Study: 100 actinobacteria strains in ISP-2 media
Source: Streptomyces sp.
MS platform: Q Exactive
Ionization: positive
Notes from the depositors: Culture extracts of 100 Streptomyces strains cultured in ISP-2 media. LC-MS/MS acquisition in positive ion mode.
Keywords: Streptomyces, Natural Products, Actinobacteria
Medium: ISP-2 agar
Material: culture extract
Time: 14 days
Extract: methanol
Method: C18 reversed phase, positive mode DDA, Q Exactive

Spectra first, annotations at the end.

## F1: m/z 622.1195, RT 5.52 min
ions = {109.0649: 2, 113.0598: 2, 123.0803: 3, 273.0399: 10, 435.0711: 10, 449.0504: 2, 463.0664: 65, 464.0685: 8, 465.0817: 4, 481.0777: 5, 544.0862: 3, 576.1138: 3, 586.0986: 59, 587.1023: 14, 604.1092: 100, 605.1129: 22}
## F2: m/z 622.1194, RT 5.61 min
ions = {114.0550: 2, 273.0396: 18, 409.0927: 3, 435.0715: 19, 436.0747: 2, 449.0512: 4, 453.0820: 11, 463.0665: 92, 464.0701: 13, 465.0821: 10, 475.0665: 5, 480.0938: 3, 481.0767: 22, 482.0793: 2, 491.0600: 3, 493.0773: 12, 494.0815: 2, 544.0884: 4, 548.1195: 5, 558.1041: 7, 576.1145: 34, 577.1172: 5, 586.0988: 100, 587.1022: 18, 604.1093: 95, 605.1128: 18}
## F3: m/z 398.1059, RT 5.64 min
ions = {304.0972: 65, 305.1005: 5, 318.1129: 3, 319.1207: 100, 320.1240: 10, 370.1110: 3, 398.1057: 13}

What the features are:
F1 (622.1195): Likely formula C30H23NO14 ([M+H]+, ion C30H24NO14+). (p = 0.91).
Peaks: 273.0399 C14H9O6+; 435.0711 C23H15O9+ (loss of C7H9NO5); 463.0664 C24H15O10+ (loss of C6H9NO4); 481.0777 C24H17O11+ (loss of C6H7NO3); 586.0986 C30H20NO12+ (loss of 2 H2O); 604.1092 C30H22NO13+ (loss of H2O)
F2 (622.1194): Likely formula C30H23NO14 ([M+H]+, ion C30H24NO14+). (p = 0.92).
Peaks: 273.0396 C14H9O6+; 435.0715 C23H15O9+ (loss of C7H9NO5); 453.0820 C23H17O10+ (loss of C7H7NO4); 463.0665 C24H15O10+ (loss of C6H9NO4); 465.0821 C24H17O10+ (loss of C6H7NO4); 475.0665 C25H15O10+ (loss of C5H9NO4); 481.0767 C24H17O11+ (loss of C6H7NO3); 493.0773 C25H17O11+ (loss of C5H7NO3); 548.1195 C28H22NO11+ (loss of C2H2O3); 558.1041 C29H20NO11+ (loss of CH2O2 + H2O); 576.1145 C29H22NO12+ (loss of CH2O2); 586.0988 C30H20NO12+ (loss of 2 H2O); 604.1093 C30H22NO13+ (loss of H2O)
F3 (398.1059): Tentative composition C21H20NO5S+. (p = 0.63).
Peaks: 304.0972 C19H14NO3+ (loss of C2H6O2S); 319.1207 C20H17NO3+•; 398.1057 C21H20NO5S+ precursor
Chance of each structure for C21H19NO5S [M+H]+: CC(C)(O)C#Cc1ccc2c(=O)c(-c3ccc(NS(C)(=O)=O)cc3)coc2c1: 0.17; CCn1cc(C=C2Oc3c(ccc(OS(C)(=O)=O)c3C)C2=O)c2ccccc21: 0.06; not listed: 0.77
